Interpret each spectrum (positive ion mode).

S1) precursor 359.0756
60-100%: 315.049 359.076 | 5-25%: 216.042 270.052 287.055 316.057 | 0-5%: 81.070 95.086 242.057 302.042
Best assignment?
C18H15O8+; most likely C18H14O8 as [M+H]+. No structure assigned. (p = 0.84). Energy setting: 27.5.
Peak assignments: 81.070 C6H9+ | 216.042 C12H8O4+• | 270.052 C15H10O5+• | 287.055 C15H11O6+ (C3H4O2 lost) | 315.049 C16H11O7+ (C2H4O lost) | 359.076 C18H15O8+ precursor
Ranked candidates for C18H14O8 [M+H]+: COc1cc2c(=O)cc(-c3cc(O)c(O)c(O)c3)oc2c(C=O)c1OC 8% | 5-Hydroxy-7,2',4'-trimethoxy-3',6'-diketoflavone, COC1=CC(=O)C(c2cc(=O)c3c(O)cc(OC)cc3o2)=C(OC)C1=O 5% | something else 87%

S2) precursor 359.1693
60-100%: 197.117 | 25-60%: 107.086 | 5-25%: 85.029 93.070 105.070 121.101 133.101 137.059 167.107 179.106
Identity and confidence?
C17H27O8+; most likely C17H26O8 as [M+H]+. No structure assigned. (p = 0.96). Energy setting: 27.5.
Peak assignments: 85.029 C4H5O2+ | 93.070 C7H9+ | 105.070 C8H9+ | 107.086 C8H11+ | 121.101 C9H13+ | 133.101 C10H13+ | 137.059 C8H9O2+ | 167.107 C10H15O2+ | 179.106 C11H15O2+ | 197.117 C11H17O3+

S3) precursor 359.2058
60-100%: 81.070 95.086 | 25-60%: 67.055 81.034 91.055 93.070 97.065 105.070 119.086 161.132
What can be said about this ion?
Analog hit: Megastigm-5-en-4-one 9-glucoside | CC1=C(CCC(C)OC2OC(CO)C(O)C(O)C2O)C(C)(C)CCC1=O | [M+H]+ | delta -14.0157 | -CH2. Likely C18H30O7, observed as [M+H]+. The link is tentative. Energy setting: 27.5.
Peak assignments: 67.055 C5H7+ | 81.034 C5H5O+ | 81.070 C6H9+ | 91.055 C7H7+ | 93.070 C7H9+ | 95.086 C7H11+ | 97.065 C6H9O+ | 105.070 C8H9+ | 119.086 C9H11+ | 161.132 C12H17+

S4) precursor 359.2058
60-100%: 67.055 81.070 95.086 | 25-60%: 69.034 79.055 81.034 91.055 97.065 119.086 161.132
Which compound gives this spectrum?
Ion formula C18H31O7+; adduct and structure open. (p = 1.00). Energy setting: 27.5.
Peak assignments: 67.055 C5H7+ | 69.034 C4H5O+ | 79.055 C6H7+ | 81.034 C5H5O+ | 81.070 C6H9+ | 91.055 C7H7+ | 95.086 C7H11+ | 97.065 C6H9O+ | 119.086 C9H11+ | 161.132 C12H17+

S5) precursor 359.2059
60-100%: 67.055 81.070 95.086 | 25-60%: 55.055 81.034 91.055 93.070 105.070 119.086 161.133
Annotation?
Ion formula C18H31O7+; adduct and structure open. (p = 1.00). Energy setting: 27.5.
Peak assignments: 55.055 C4H7+ | 67.055 C5H7+ | 81.034 C5H5O+ | 81.070 C6H9+ | 91.055 C7H7+ | 93.070 C7H9+ | 95.086 C7H11+ | 105.070 C8H9+ | 119.086 C9H11+ | 161.133 C12H17+

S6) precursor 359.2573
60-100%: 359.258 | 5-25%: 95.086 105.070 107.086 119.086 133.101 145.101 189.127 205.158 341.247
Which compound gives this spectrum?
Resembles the [M+H]+ spectrum of Medrysone (CC(=O)C1CCC2C3CC(C)C4=CC(=O)CCC4(C)C3C(O)CC12C, m/z 345.2424); the precursor differs by +CH2. Likely C23H34O3, observed as [M+H]+. The link is tentative. Energy setting: 27.5.
Peak assignments: 95.086 C7H11+ | 105.070 C8H9+ | 107.086 C8H11+ | 119.086 C9H11+ | 133.101 C10H13+ | 145.101 C11H13+ | 189.127 C13H17O+ | 341.247 C23H33O2+ (H2O lost) | 359.258 C23H35O3+ precursor

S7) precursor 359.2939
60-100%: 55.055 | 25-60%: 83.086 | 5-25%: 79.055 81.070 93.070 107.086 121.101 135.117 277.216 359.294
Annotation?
Ion formula C24H39O2+; adduct and structure open. (p = 0.99). Energy setting: 27.5.
Peak assignments: 55.055 C4H7+ | 79.055 C6H7+ | 81.070 C6H9+ | 83.086 C6H11+ | 93.070 C7H9+ | 107.086 C8H11+ | 121.101 C9H13+ | 135.117 C10H15+ | 277.216 C18H29O2+ (C6H10 lost) | 359.294 C24H39O2+ precursor

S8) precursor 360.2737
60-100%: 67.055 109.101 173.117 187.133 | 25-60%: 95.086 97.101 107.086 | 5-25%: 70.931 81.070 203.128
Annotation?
C19H38NO5+; most likely C19H34O5 as [M+NH4]+. No structure assigned. (p = 0.93). Energy setting: 27.5.
Peak assignments: 67.055 C5H7+ | 81.070 C6H9+ | 95.086 C7H11+ | 97.101 C7H13+ | 107.086 C8H11+ | 109.101 C8H13+ | 173.117 C9H17O3+ | 187.133 C10H19O3+ | 203.128 C10H19O4+

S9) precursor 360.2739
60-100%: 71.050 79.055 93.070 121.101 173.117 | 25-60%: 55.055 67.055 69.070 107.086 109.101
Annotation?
C19H38NO5+; most likely C19H34O5 as [M+NH4]+. No structure assigned. (p = 0.95). Energy setting: 27.5.
Peak assignments: 55.055 C4H7+ | 67.055 C5H7+ | 69.070 C5H9+ | 71.050 C4H7O+ | 79.055 C6H7+ | 93.070 C7H9+ | 107.086 C8H11+ | 109.101 C8H13+ | 121.101 C9H13+ | 173.117 C9H17O3+

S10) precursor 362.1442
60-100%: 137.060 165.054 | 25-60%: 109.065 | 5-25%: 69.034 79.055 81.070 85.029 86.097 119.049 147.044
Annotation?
Ion formula C15H24NO9+; adduct and structure open. (p = 0.99). Energy setting: 27.5.
Peak assignments: 69.034 C4H5O+ | 79.055 C6H7+ | 81.070 C6H9+ | 85.029 C4H5O2+ | 109.065 C7H9O+ | 119.049 C8H7O+ | 137.060 C8H9O2+ | 147.044 C9H7O2+ | 165.054 C9H9O3+

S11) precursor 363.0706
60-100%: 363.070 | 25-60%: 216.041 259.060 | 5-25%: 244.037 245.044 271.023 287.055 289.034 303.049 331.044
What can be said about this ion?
Ion formula C17H15O9+; adduct and structure open. (p = 1.00). Energy setting: 27.5.
Peak assignments: 216.041 C12H8O4+• | 244.037 C13H8O5+• | 245.044 C13H9O5+ | 259.060 C14H11O5+ | 287.055 C15H11O6+ (C2H4O3 lost) | 289.034 C14H9O7+ (C3H6O2 lost) | 303.049 C15H11O7+ (C2H4O2 lost) | 331.044 C16H11O8+ (CH4O lost) | 363.070 C17H15O9+ precursor

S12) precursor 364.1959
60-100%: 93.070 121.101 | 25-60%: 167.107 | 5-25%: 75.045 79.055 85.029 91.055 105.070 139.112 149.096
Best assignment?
[M+NH4]+, C16H26O8, CC(=CCO)CCC=C(C)C(=O)OC1OC(CO)C(O)C(O)C1O, [(2S,3R,4S,5S,6R)-3,4,5-trihydroxy-6-(hydroxymethyl)oxan-2-yl] (2E,6E)-8-hydroxy-2,6-dimethylocta-2,6-dienoate [level 2] Regioisomers cannot be ruled out by MS2. Energy setting: 27.5.
Peak assignments: 75.045 C3H7O2+ | 79.055 C6H7+ | 85.029 C4H5O2+ | 91.055 C7H7+ | 93.070 C7H9+ | 105.070 C8H9+ | 121.101 C9H13+ | 139.112 C9H15O+ | 149.096 C10H13O+ | 167.107 C10H15O2+

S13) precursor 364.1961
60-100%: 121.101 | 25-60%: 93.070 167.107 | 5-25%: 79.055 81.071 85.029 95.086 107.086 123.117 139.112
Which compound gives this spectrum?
Ion formula C16H30NO8+; adduct and structure open. (p = 1.00). Energy setting: 27.5.
Peak assignments: 79.055 C6H7+ | 81.071 C6H9+ | 85.029 C4H5O2+ | 93.070 C7H9+ | 95.086 C7H11+ | 107.086 C8H11+ | 121.101 C9H13+ | 123.117 C9H15+ | 139.112 C9H15O+ | 167.107 C10H15O2+

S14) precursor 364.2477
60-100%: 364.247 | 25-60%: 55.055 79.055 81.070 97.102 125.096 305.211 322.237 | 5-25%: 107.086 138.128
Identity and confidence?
Ion formula C21H34NO4+; adduct and structure open. (p = 0.96). Energy setting: 27.5.
Peak assignments: 55.055 C4H7+ | 79.055 C6H7+ | 81.070 C6H9+ | 97.102 C7H13+ | 107.086 C8H11+ | 125.096 C8H13O+ | 138.128 C9H16N+ | 305.211 C19H29O3+ (C2H5NO lost) | 322.237 C19H32NO3+ (C2H2O lost) | 364.247 C21H34NO4+ precursor

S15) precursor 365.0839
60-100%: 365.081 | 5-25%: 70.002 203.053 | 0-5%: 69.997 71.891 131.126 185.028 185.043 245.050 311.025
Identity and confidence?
Unassigned. Energy setting: 27.5.

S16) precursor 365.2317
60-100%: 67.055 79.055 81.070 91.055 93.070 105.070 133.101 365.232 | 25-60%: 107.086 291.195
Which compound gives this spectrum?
Ion formula C21H33O5+; adduct and structure open. (p = 1.00). Energy setting: 27.5.
Peak assignments: 67.055 C5H7+ | 79.055 C6H7+ | 81.070 C6H9+ | 91.055 C7H7+ | 93.070 C7H9+ | 105.070 C8H9+ | 107.086 C8H11+ | 133.101 C10H13+ | 291.195 C18H27O3+ (C3H6O2 lost) | 365.232 C21H33O5+ precursor

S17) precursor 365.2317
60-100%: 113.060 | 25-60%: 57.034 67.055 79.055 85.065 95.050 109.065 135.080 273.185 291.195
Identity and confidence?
Ion formula C21H33O5+; adduct and structure open. (p = 0.99). Energy setting: 27.5.
Peak assignments: 57.034 C3H5O+ | 67.055 C5H7+ | 79.055 C6H7+ | 85.065 C5H9O+ | 95.050 C6H7O+ | 109.065 C7H9O+ | 113.060 C6H9O2+ | 135.080 C9H11O+ | 273.185 C18H25O2+ (C3H8O3 lost) | 291.195 C18H27O3+ (C3H6O2 lost)

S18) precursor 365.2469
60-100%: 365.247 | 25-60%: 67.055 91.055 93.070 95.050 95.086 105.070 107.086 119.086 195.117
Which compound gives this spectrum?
Ion formula C25H33O2+; adduct and structure open. (p = 1.00). Energy setting: 27.5.
Peak assignments: 67.055 C5H7+ | 91.055 C7H7+ | 93.070 C7H9+ | 95.050 C6H7O+ | 95.086 C7H11+ | 105.070 C8H9+ | 107.086 C8H11+ | 119.086 C9H11+ | 195.117 C15H15+ | 365.247 C25H33O2+ precursor

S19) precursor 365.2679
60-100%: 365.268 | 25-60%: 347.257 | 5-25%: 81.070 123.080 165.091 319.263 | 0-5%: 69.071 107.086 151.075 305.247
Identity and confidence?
Ion formula C22H37O4+; adduct and structure open. (p = 0.99). Energy setting: 27.5.
Peak assignments: 69.071 C5H9+ | 81.070 C6H9+ | 107.086 C8H11+ | 123.080 C8H11O+ | 151.075 C9H11O2+ | 165.091 C10H13O2+ | 319.263 C21H35O2+ (CH2O2 lost) | 347.257 C22H35O3+ (H2O lost) | 365.268 C22H37O4+ precursor

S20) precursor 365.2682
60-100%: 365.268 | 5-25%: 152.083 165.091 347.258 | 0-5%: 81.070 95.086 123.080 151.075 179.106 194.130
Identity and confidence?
Ion formula C22H37O4+; adduct and structure open. (p = 1.00). Energy setting: 27.5.
Peak assignments: 81.070 C6H9+ | 95.086 C7H11+ | 123.080 C8H11O+ | 151.075 C9H11O2+ | 152.083 C9H12O2+• | 165.091 C10H13O2+ | 179.106 C11H15O2+ | 194.130 C12H18O2+• | 347.258 C22H35O3+ (H2O lost) | 365.268 C22H37O4+ precursor

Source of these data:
Species named by the depositors: Catalpa ovata
Acquired on: Q Exactive
Data set: Reference metabolome of Catalpa ovata, several tissues, redundant spectra removed
